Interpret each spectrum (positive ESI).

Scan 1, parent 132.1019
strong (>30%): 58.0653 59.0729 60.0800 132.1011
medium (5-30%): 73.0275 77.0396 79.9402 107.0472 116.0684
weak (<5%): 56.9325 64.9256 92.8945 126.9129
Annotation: The ion is C6H14NO2+. (p = 1.00). Eluted at 251 s.
Ranked candidates for C6H13NO2 [M+H]+: 0.52 Beta-alanine betaine, C[N+](C)(C)CCC(=O)[O-]; 0.48 not listed
Peak assignments: 132.1011 = precursor; 73.0275 = C3H5O2+ (C3H9N lost); 60.0800 = C3H10N+ (C3H4O2 lost); 58.0653 = C3H8N+ (C3H6O2 lost)

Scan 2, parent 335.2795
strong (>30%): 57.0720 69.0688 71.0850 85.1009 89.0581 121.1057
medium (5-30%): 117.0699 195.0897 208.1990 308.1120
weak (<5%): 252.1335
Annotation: C18H39O5+; most likely C18H38O5 as [M+H]+. No structure assigned. (p = 0.91). Eluted at 145 s.
Ranked candidates for C18H38O5 [M+H]+: 0.46 2-[2-[2-(2-decoxyethoxy)ethoxy]ethoxy]ethanol, CCCCCCCCCCOCCOCCOCCOCCO; 0.06 2-[2-[2-[2-(3-methylnonoxy)ethoxy]ethoxy]ethoxy]ethanol, CCCCCCC(C)CCOCCOCCOCCOCCO; 0.48 not listed
Peak assignments: 117.0699 = C9H9+; 85.1009 = C6H13+; 71.0850 = C5H11+; 69.0688 = C5H9+

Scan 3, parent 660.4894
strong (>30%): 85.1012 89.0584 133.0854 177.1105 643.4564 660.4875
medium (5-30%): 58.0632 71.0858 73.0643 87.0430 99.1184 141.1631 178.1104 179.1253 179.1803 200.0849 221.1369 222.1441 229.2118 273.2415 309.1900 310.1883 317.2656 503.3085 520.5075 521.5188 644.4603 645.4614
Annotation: The ion is C32H70NO12+. (p = 0.99). Eluted at 139 s.
Peak assignments: 660.4875 = precursor; 644.4603 = C31H66NO12+ (CH4 lost); 643.4564 = C32H67O12+ (NH3 lost); 503.3085 = C22H47O12+; 317.2656 = C18H37O4+; 309.1900 = C14H29O7+; 273.2415 = C16H33O3+; 221.1369 = C10H21O5+; 179.1803 = C13H23+; 177.1105 = C8H17O4+; 141.1631 = C10H21+; 133.0854 = C6H13O3+; 89.0584 = C4H9O2+; 87.0430 = C4H7O2+; 85.1012 = C6H13+; 73.0643 = C4H9O+; 71.0858 = C5H11+

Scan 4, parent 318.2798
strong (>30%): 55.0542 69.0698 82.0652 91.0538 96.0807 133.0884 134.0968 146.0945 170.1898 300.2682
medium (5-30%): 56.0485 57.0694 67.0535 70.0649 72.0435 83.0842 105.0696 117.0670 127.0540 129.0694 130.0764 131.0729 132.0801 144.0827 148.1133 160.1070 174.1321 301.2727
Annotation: The ion is C21H36NO+. (p = 1.00). Eluted at 131 s.
Peak assignments: 300.2682 = C21H34N+ (H2O lost); 170.1898 = C11H24N+; 146.0945 = C10H12N+; 134.0968 = C9H12N+; 132.0801 = C9H10N+; 129.0694 = C10H9+; 127.0540 = C10H7+; 105.0696 = C8H9+; 96.0807 = C6H10N+; 91.0538 = C7H7+; 83.0842 = C6H11+; 82.0652 = C5H8N+; 72.0435 = C3H6NO+; 70.0649 = C4H8N+; 69.0698 = C5H9+; 67.0535 = C5H7+; 57.0694 = C4H9+; 56.0485 = C3H6N+; 55.0542 = C4H7+

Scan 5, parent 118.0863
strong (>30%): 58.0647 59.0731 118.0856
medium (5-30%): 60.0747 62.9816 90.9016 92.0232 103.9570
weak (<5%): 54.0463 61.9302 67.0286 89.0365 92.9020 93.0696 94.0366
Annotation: The ion is C5H12NO2+. (p = 0.93). Eluted at 266 s.
Peak assignments: 118.0856 = precursor; 58.0647 = C3H8N+ (C2H4O2 lost)

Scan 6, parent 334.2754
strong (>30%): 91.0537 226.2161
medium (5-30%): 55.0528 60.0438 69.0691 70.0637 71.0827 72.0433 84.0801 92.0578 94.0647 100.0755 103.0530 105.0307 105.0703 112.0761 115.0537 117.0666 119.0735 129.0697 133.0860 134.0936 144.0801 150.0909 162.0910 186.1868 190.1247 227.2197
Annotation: The ion is C21H36NO2+. (p = 0.94). Eluted at 127 s.
Peak assignments: 226.2161 = C14H28NO+; 162.0910 = C10H12NO+; 150.0909 = C9H12NO+; 144.0801 = C10H10N+; 129.0697 = C10H9+; 115.0537 = C9H7+; 112.0761 = C6H10NO+; 105.0703 = C8H9+; 103.0530 = C8H7+; 100.0755 = C5H10NO+; 94.0647 = C6H8N+; 91.0537 = C7H7+; 84.0801 = C5H10N+; 72.0433 = C3H6NO+; 70.0637 = C4H8N+; 69.0691 = C5H9+; 60.0438 = C2H6NO+; 55.0528 = C4H7+

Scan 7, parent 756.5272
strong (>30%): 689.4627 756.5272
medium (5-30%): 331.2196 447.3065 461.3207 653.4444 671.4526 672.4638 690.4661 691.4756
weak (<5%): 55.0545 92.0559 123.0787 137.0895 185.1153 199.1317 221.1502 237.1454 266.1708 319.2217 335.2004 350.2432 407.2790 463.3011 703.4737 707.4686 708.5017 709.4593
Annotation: The ion is C41H74NO11+. (p = 0.98). Eluted at 186 s.
Peak assignments: 756.5272 = precursor; 708.5017 = C40H70NO9+ (CH4O2 lost); 707.4686 = C40H67O10+ (CH7NO lost); 703.4737 = C41H67O9+ (2 H2O + NH3 lost); 691.4756 = C40H67O9+ (CH7NO2 lost); 689.4627 = C40H65O9+ (CH9NO2 lost); 672.4638 = C36H66NO10+ (C5H8O lost); 671.4526 = C40H63O8+ (CH11NO3 lost); 653.4444 = C40H61O7+; 463.3011 = C27H43O6+; 461.3207 = C28H45O5+; 447.3065 = C27H43O5+; 407.2790 = C24H39O5+; 335.2004 = C23H27O2+; 237.1454 = C14H21O3+; 199.1317 = C11H19O3+; 185.1153 = C10H17O3+; 123.0787 = C8H11O+; 55.0545 = C4H7+

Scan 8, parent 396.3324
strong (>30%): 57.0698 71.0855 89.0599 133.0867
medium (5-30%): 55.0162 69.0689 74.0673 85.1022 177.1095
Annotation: C20H46NO6+; most likely C20H42O6 as [M+NH4]+. No structure assigned. (p = 0.94). Eluted at 144 s.
Ranked candidates for C20H42O6 [M+NH4]+: 0.52 2-[2-[2-[2-(2-decoxyethoxy)ethoxy]ethoxy]ethoxy]ethanol, CCCCCCCCCCOCCOCCOCCOCCOCCO; 0.06 CCCCC(C)CCCCOCCOCCOCCOCCOCCO; 0.05 CCCCCCC(C)CCOCCOCCOCCOCCOCCO; 0.04 CC(C)CCCCCCCOCCOCCOCCOCCOCCO; 0.04 CCCCCC(C)CCCOCCOCCOCCOCCOCCO; 0.29 not listed
Peak assignments: 133.0867 = C6H13O3+; 89.0599 = C4H9O2+; 85.1022 = C6H13+; 71.0855 = C5H11+; 69.0689 = C5H9+; 57.0698 = C4H9+; 55.0162 = C3H3O+

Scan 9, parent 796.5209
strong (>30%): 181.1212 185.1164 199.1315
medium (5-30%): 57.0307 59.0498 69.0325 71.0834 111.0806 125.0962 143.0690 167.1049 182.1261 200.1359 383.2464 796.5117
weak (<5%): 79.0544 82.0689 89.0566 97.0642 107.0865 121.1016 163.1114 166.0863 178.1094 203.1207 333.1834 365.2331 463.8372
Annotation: [M+NH4]+ of C43H70O12. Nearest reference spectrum Trinactin, CCC1CC2CCC(O2)C(C)C(=O)OC(CC)CC2CCC(O2)C(C)C(=O)OC(CC)CC2CCC(O2)C(C)C(=O)OC(C)CC2CCC(O2)C(C)C(=O)O1; the fit is partial, so an isomer is as likely. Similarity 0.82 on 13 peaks. Eluted at 204 s.
Peak assignments: 796.5117 = precursor; 365.2331 = C21H33O5+; 199.1315 = C11H19O3+; 185.1164 = C10H17O3+; 181.1212 = C11H17O2+; 167.1049 = C10H15O2+; 163.1114 = C11H15O+; 143.0690 = C7H11O3+; 125.0962 = C8H13O+; 121.1016 = C9H13+; 111.0806 = C7H11O+; 107.0865 = C8H11+

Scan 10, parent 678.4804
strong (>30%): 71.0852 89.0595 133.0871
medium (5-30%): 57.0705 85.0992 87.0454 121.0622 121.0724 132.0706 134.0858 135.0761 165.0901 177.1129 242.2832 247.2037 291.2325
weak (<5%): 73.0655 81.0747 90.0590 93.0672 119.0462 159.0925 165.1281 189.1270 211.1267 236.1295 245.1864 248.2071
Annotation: The ion is C35H68NO11+. Likely class: Phenol ethers. (p = 0.99). Eluted at 151 s.
Peak assignments: 291.2325 = C19H31O2+; 247.2037 = C17H27O+; 242.2832 = C16H36N+; 189.1270 = C13H17O+; 177.1129 = C8H17O4+; 165.0901 = C10H13O2+; 89.0595 = C4H9O2+; 87.0454 = C4H7O2+; 73.0655 = C4H9O+; 71.0852 = C5H11+; 57.0705 = C4H9+

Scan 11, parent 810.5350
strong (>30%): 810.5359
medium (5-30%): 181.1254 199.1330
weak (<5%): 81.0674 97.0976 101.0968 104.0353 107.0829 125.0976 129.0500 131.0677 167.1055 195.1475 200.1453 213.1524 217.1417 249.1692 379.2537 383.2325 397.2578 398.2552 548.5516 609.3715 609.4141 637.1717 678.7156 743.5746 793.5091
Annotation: The ion is C44H76NO12+. (p = 0.96). Eluted at 210 s.
Peak assignments: 810.5359 = precursor; 793.5091 = C44H73O12+ (NH3 lost); 609.4141 = C31H61O11+; 398.2552 = C21H36NO6+; 397.2578 = C22H37O6+; 383.2325 = C28H31O+; 249.1692 = C12H25O5+; 217.1417 = C11H21O4+; 199.1330 = C11H19O3+; 167.1055 = C10H15O2+; 101.0968 = C6H13O+

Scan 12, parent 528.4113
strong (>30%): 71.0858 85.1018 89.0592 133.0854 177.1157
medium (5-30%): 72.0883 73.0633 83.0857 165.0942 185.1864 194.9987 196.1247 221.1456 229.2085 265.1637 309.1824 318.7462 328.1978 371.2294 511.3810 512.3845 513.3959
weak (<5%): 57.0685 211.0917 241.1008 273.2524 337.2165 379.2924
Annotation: The ion is C26H58NO9+. (p = 1.00). Eluted at 142 s.
Peak assignments: 511.3810 = C26H55O9+ (NH3 lost); 371.2294 = C16H35O9+; 328.1978 = C13H30NO8+; 265.1637 = C12H25O6+; 133.0854 = C6H13O3+; 89.0592 = C4H9O2+; 85.1018 = C6H13+; 83.0857 = C6H11+; 73.0633 = C4H9O+; 71.0858 = C5H11+; 57.0685 = C4H9+

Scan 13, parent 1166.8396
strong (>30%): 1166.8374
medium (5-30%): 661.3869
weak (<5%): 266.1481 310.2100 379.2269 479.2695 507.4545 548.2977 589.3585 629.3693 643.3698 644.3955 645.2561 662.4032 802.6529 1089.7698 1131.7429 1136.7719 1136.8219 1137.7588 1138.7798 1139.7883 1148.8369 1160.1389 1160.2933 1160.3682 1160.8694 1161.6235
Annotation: No annotation. Eluted at 211 s.

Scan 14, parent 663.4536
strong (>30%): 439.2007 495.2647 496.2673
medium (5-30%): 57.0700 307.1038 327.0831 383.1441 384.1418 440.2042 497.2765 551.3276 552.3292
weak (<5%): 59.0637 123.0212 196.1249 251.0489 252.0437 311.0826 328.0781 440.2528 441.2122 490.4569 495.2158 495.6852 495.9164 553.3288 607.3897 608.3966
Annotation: C42H63O4P, [M+H]+: Tris(2,4-di-tert-butylphenyl)phosphate or an isomer (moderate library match). CC(C)(C)c1ccc(OP(=O)(Oc2ccc(C(C)(C)C)cc2C(C)(C)C)Oc2ccc(C(C)(C)C)cc2C(C)(C)C)c(C(C)(C)C)c1. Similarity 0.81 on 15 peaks. Eluted at 237 s.
Peak assignments: 607.3897 = C38H56O4P+ (C4H8 lost); 551.3276 = C34H48O4P+; 497.2765 = C30H42O4P+; 495.2647 = C30H40O4P+; 439.2007 = C26H32O4P+

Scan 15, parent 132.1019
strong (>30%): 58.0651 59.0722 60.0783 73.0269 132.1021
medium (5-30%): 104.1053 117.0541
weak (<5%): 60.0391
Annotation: The ion is C6H14NO2+. Likely class: Organonitrogen compounds. (p = 1.00). Eluted at 242 s.
Ranked candidates for C6H13NO2 [M+H]+: 0.53 Beta-alanine betaine, C[N+](C)(C)CCC(=O)[O-]; 0.47 not listed
Peak assignments: 132.1021 = precursor; 104.1053 = C5H14NO+ (CO lost); 73.0269 = C3H5O2+ (C3H9N lost); 58.0651 = C3H8N+ (C3H6O2 lost)

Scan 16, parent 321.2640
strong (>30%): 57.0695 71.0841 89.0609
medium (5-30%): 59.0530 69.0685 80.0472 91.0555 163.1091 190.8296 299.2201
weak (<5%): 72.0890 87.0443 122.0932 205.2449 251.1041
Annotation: C17H37O5+; most likely C17H36O5 as [M+H]+. No structure assigned. Likely class: Organooxygen compounds. (p = 0.93). Eluted at 136 s.
Ranked candidates for C17H36O5 [M+H]+: 0.34 2-[2-[2-(2-nonoxyethoxy)ethoxy]ethoxy]ethanol, CCCCCCCCCOCCOCCOCCOCCO; 0.04 2-[2-[2-[2-(3-methyloctoxy)ethoxy]ethoxy]ethoxy]ethanol, CCCCCC(C)CCOCCOCCOCCOCCO; 0.03 2-[2-[2-[2-(2-methyloctoxy)ethoxy]ethoxy]ethoxy]ethanol, CCCCCCC(C)COCCOCCOCCOCCO; 0.03 2-[2-[2-[2-(7-methyloctoxy)ethoxy]ethoxy]ethoxy]ethanol, CC(C)CCCCCCOCCOCCOCCOCCO; 0.56 not listed
Peak assignments: 91.0555 = C7H7+; 71.0841 = C5H11+; 69.0685 = C5H9+; 57.0695 = C4H9+

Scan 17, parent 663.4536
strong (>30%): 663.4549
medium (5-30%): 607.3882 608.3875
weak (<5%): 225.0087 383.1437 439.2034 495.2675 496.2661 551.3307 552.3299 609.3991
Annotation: Putatively Tris(2,4-di-tert-butylphenyl)phosphate (C42H63O4P, [M+H]+): CC(C)(C)c1ccc(OP(=O)(Oc2ccc(C(C)(C)C)cc2C(C)(C)C)Oc2ccc(C(C)(C)C)cc2C(C)(C)C)c(C(C)(C)C)c1. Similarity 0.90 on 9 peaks. Eluted at 227 s.
Peak assignments: 663.4549 = precursor; 609.3991 = C38H58O4P+ (C4H6 lost); 607.3882 = C38H56O4P+ (C4H8 lost); 551.3307 = C34H48O4P+; 495.2675 = C30H40O4P+; 439.2034 = C26H32O4P+

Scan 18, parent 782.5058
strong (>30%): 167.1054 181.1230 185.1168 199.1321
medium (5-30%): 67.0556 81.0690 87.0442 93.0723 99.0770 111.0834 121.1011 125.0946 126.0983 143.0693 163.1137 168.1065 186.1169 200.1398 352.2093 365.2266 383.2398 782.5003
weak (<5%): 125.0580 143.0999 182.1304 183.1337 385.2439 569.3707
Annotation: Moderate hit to Dinactin, CCC1CC2CCC(O2)C(C)C(=O)OC(C)CC2CCC(O2)C(C)C(=O)OC(CC)CC2CCC(O2)C(C)C(=O)OC(C)CC2CCC(O2)C(C)C(=O)O1; C42H68O12 as [M+NH4]+. The formula is firmer than the structure. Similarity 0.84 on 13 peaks. Eluted at 192 s.
Peak assignments: 782.5003 = precursor; 383.2398 = C21H35O6+; 199.1321 = C11H19O3+; 185.1168 = C10H17O3+; 181.1230 = C11H17O2+; 167.1054 = C10H15O2+; 143.0693 = C7H11O3+; 125.0946 = C8H13O+; 121.1011 = C9H13+

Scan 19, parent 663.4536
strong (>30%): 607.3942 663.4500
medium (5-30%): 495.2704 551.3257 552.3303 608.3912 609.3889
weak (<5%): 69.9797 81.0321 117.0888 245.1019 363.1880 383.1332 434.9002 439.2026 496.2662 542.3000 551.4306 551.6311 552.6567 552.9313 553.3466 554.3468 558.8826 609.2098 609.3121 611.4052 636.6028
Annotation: Formula C42H63O4P, ion [M+H]+. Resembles Tris(2,4-di-tert-butylphenyl)phosphate (CC(C)(C)c1ccc(OP(=O)(Oc2ccc(C(C)(C)C)cc2C(C)(C)C)Oc2ccc(C(C)(C)C)cc2C(C)(C)C)c(C(C)(C)C)c1) but not peak for peak; possibly an isomer. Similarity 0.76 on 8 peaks. Eluted at 234 s.
Peak assignments: 663.4500 = precursor; 607.3942 = C38H56O4P+ (C4H8 lost); 551.3257 = C34H48O4P+; 439.2026 = C26H32O4P+

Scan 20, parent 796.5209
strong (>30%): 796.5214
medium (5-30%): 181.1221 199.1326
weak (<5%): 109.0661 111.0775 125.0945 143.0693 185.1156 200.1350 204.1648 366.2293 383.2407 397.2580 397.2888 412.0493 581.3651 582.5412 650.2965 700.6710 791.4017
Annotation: Formula C43H70O12, ion [M+NH4]+. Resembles Trinactin (CCC1CC2CCC(O2)C(C)C(=O)OC(CC)CC2CCC(O2)C(C)C(=O)OC(CC)CC2CCC(O2)C(C)C(=O)OC(C)CC2CCC(O2)C(C)C(=O)O1) but not peak for peak; possibly an isomer. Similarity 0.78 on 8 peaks. Eluted at 200 s.
Peak assignments: 796.5214 = precursor; 397.2580 = C22H37O6+; 383.2407 = C21H35O6+; 199.1326 = C11H19O3+; 185.1156 = C10H17O3+; 181.1221 = C11H17O2+; 143.0693 = C7H11O3+; 125.0945 = C8H13O+

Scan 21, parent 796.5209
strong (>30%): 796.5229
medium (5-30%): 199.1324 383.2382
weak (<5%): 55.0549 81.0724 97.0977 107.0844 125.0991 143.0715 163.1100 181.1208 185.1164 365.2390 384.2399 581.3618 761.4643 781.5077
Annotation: The ion is C43H74NO12+. Likely class: Macrolides and analogues. (p = 0.99). Eluted at 198 s.
Peak assignments: 796.5229 = precursor; 581.3618 = C32H53O9+; 199.1324 = C11H19O3+; 185.1164 = C10H17O3+; 181.1208 = C11H17O2+; 163.1100 = C11H15O+; 107.0844 = C8H11+; 55.0549 = C4H7+

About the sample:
Organism or sample type: Antarctic bacteria
Instrument: Agilent QTOF
Study: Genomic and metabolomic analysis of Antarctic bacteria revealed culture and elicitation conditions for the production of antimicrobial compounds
Tags: Metabolome, Antarctic, Bacteria
